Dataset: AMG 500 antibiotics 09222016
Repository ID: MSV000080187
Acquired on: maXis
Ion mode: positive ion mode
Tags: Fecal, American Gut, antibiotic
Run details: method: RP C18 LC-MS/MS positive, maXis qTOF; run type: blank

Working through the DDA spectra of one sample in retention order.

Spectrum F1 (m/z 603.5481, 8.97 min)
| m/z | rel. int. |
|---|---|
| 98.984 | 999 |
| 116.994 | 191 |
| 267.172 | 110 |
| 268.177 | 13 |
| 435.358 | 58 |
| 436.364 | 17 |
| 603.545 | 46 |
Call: Likely formula C36H75O4P ([M+H]+, ion C36H76O4P+). Likely class: Organic phosphoric acids and derivatives. Confidence 0.98.
Peak assignments: 603.545 = precursor; 435.358 = C24H52O4P+; 98.984 = H4O4P+
Candidates for C36H75O4P [M+H]+, with the chance of each: tridodecyl phosphate, CCCCCCCCCCCCOP(=O)(OCCCCCCCCCCCC)OCCCCCCCCCCCC, p=0.45; tris(2-butyloctyl) phosphate, CCCCCCC(CCCC)COP(=O)(OCC(CCCC)CCCCCC)OCC(CCCC)CCCCCC, p=0.06; tris(10-methylundecyl) phosphate, CC(C)CCCCCCCCCOP(=O)(OCCCCCCCCCC(C)C)OCCCCCCCCCC(C)C, p=0.06; tris(2,6,8-trimethylnonyl) phosphate, CC(C)CC(C)CCCC(C)COP(=O)(OCC(C)CCCC(C)CC(C)C)OCC(C)CCCC(C)CC(C)C, p=0.05; other, p=0.38

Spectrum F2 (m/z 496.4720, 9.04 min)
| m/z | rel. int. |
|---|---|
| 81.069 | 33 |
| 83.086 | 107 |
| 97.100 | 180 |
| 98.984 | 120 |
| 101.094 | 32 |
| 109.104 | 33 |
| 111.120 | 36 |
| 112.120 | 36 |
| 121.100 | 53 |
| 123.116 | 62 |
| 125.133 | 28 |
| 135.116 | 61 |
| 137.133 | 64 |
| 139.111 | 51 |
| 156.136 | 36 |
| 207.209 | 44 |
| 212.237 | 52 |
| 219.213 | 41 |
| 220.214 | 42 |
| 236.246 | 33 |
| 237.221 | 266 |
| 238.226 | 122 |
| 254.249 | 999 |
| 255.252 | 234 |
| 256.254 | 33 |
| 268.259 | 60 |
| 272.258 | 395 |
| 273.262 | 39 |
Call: Likely formula C31H61NO3 ([M+H]+, ion C31H62NO3+). Confidence 0.97.
Peak assignments: 272.258 = C16H34NO2+; 254.249 = C16H32NO+; 237.221 = C16H29O+; 212.237 = C14H30N+; 207.209 = C15H27+; 139.111 = C9H15O+; 137.133 = C10H17+; 135.116 = C10H15+; 123.116 = C9H15+; 121.100 = C9H13+; 97.100 = C7H13+; 83.086 = C6H11+

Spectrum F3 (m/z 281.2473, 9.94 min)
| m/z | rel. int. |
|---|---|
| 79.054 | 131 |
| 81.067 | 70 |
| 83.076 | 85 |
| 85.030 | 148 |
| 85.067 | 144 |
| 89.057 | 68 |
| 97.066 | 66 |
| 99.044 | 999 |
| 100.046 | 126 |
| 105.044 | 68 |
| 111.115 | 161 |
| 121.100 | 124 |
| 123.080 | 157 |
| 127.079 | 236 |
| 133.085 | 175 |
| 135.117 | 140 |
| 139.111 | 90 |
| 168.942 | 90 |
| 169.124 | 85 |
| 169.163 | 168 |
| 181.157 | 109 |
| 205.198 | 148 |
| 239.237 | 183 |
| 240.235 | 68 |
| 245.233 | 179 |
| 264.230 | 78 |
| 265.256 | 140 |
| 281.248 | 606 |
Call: Ion formula C18H33O2+; adduct and structure open. Confidence 0.99.
Peak assignments: 281.248 = precursor; 239.237 = C16H31O+ (loss of C2H2O); 139.111 = C9H15O+; 135.117 = C10H15+; 123.080 = C8H11O+; 121.100 = C9H13+; 99.044 = C5H7O2+; 97.066 = C6H9O+; 79.054 = C6H7+

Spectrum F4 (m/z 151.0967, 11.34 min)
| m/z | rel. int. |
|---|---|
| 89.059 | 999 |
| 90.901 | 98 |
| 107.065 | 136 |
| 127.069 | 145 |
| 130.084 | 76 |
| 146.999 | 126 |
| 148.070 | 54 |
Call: Likely formula C6H14O4 ([M+H]+, ion C6H15O4+). Confidence 0.97.
Peak assignments: 89.059 = C4H9O2+ (loss of C2H6O2)
Candidates for C6H14O4 [M+H]+, with the chance of each: Triethylene glycol, OCCOCCOCCO, p=0.46; other, p=0.54
